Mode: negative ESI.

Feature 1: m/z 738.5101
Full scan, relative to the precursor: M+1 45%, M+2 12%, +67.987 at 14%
[59.014,3] / [78.959,12] O3P- / [140.012,7] C2H7NO4P- / [196.038,3] / [255.233,56] C16H31O2- / [259.243,4] C19H31- / [303.233,100] C20H31O2- / [452.279,10] C21H43NO7P- / [738.510,23] C41H73NO8P- precursor
-> Head-group and chain ions give phosphatidylethanolamine: PE 16:0_20:4, C41H74NO8P, [M-H]-. Chain lengths come from the fragments; sn-positions and double-bond positions are open. Retention time: 12.3 min. CE 40.

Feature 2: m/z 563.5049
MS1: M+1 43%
[281.249,100] C18H33O2-
-> Composition C36H67O4-; not identified further. Likely class: Fatty Acyls. Estimated probability 0.97. Retention time: 10.3 min. CE 40.

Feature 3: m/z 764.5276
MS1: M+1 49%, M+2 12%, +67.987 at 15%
[59.014,4] / [78.959,17] O3P- / [140.012,8] C2H7NO4P- / [196.038,4] / [259.243,4] C19H31- / [281.249,54] C18H33O2- / [303.233,100] C20H31O2- / [478.294,8] C23H45NO7P- / [764.528,19] C43H75NO8P- precursor
-> Lipid: PE 18:1_20:4 (C43H76NO8P, [M-H]-). Retention time: 12.7 min. CE 40.

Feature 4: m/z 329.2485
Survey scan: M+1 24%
[59.014,3] C2H3O2- / [71.014,1] C3H3O2- / [231.211,1] C17H27- loss of C5H6O2 / [251.201,1] C16H27O2- loss of C6H6 / [285.259,9] C21H33- loss of CO2 / [311.238,1] C22H31O- loss of H2O / [329.249,100] C22H33O2- precursor
-> Composition C22H33O2-; not identified further. Likely class: Fatty Acyls. Estimated probability 1.00. Retention time: 10.1 min. CE 40.

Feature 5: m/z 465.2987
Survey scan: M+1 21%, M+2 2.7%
[78.959,16] O3P- / [125.001,4] C2H6O4P- / [152.996,4] / [181.027,9] C5H10O5P- / [283.264,100] C18H35O2- / [465.299,22] C23H46O7P- precursor
-> Ion C23H46O7P-, likely [M-H]- of C23H47O7P; structure open. Likely class: Glycerophospholipids. Estimated probability 0.86. Retention time: 10.2 min. CE 40.
Structure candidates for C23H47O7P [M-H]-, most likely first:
- CCCCCCCCCCCCCCCCCC(=O)OCC(O)COP(=O)(O)OCC (in silico): 0.17
- other: 0.83

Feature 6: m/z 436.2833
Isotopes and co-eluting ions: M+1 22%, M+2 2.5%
[78.959,96] O3P- / [122.001,4] / [140.012,27] C2H7NO4P- / [152.996,3] / [196.038,27] C5H11NO5P- / [239.238,26] C16H31O- / [375.231,3] / [436.284,100] C21H43NO6P- precursor
-> Composition C21H43NO6P-; not identified further. Likely class: Glycerophospholipids. Estimated probability 1.00. Retention time: 10.1 min. CE 40.

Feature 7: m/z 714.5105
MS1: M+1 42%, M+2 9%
[78.959,9] O3P- / [140.012,5] C2H7NO4P- / [255.233,38] C16H31O2- / [279.233,100] C18H31O2- / [452.278,4] / [714.511,20] C39H73NO8P- precursor
-> phosphatidylethanolamine; PE 16:0_18:2; C39H74NO8P; [M-H]-. Double-bond positions are not determined. Retention time: 12.6 min. CE 40.

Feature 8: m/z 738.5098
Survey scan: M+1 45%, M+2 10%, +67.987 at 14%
[78.959,8] O3P- / [140.012,4] / [279.233,100] C18H31O2- / [476.278,4] / [738.510,13] C41H73NO8P- precursor
-> Lipid: PE 18:2_18:2 (C41H74NO8P, [M-H]-). Retention time: 11.3 min. CE 40.

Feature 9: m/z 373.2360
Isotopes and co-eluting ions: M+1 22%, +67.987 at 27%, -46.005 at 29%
[305.249,100] C20H33O2- loss of CHNaO2 / [373.236,35] C21H34NaO4- precursor
-> Composition C21H34NaO4-; not identified further. Likely class: Fatty Acyls. This ion alone may not settle the call. Estimated probability 0.98. Retention time: 10.2 min. CE 40.

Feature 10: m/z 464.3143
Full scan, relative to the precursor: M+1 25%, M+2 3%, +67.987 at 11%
[78.959,100] O3P- / [122.001,5] C2H5NO3P- / [140.012,26] C2H7NO4P- / [152.996,4] / [196.038,26] C5H11NO5P- / [265.254,3] / [267.269,26] C18H35O- / [464.315,99] C23H47NO6P- precursor
-> Composition C23H47NO6P-; not identified further. Likely class: Glycerophospholipids. Estimated probability 1.00. Retention time: 10.6 min. CE 40.

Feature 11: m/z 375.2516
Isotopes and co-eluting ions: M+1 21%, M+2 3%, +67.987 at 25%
[102.957,3] / [307.264,100] C20H35O2- loss of CHNaO2 / [375.252,42] C21H36NaO4- precursor
-> Composition C21H36NaO4-; not identified further. This ion alone may not settle the call. Estimated probability 0.93. Retention time: 10.4 min. CE 40.

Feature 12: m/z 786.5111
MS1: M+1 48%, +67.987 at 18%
[59.014,8] C2H3O2- / [78.959,34] O3P- / [140.012,17] C2H7NO4P- / [196.038,7] C5H11NO5P- / [279.233,93] C18H31O2- / [283.243,37] C21H31- / [303.234,7] C20H31O2- / [327.233,100] C22H31O2- / [476.279,16] / [786.512,26] C45H73NO8P- precursor
-> [M-H]- of PE 18:2_22:6, C45H74NO8P (rule-based lipid annotation). Retention time: 10.9 min. CE 40.

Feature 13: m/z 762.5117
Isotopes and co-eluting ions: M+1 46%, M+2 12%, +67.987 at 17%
[59.014,6] C2H3O2- / [78.959,23] O3P- / [140.012,12] C2H7NO4P- / [196.038,6] C5H11NO5P- / [229.196,5] C17H25- / [255.233,82] C16H31O2- / [283.243,34] C21H31- / [327.233,100] C22H31O2- / [452.279,14] / [762.512,35] C43H73NO8P- precursor
-> PE 16:0_22:6, C43H74NO8P, [M-H]-; phosphatidylethanolamine by its class-specific fragments. Retention time: 12.0 min. CE 40.

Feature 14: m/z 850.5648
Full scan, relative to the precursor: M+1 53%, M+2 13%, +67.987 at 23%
[78.959,24] O3P- / [168.043,6] C4H11NO4P- / [224.069,5] C7H15NO5P- / [244.883,3] / [255.233,89] C16H31O2- / [283.243,26] C21H31- / [327.233,94] C22H31O2- / [462.300,4] / [480.309,16] C23H47NO7P- / [790.543,100] C45H77NO8P- loss of C2H4O2
-> Lipid: PC 16:0_22:6 (C46H80NO8P, [M+HCOO]-). Double-bond positions are not determined. Retention time: 11.9 min. CE 40.

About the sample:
Organism or sample type: Mus musculus
Acquired on: Thermo Q Exactive HF hybrid Orbitrap
Sample metadata: treatment: cold exposure 4 C; method: negative mode, BEH C18; material: brown adipose tissue; genotype: wild type; time: 2 days
Project: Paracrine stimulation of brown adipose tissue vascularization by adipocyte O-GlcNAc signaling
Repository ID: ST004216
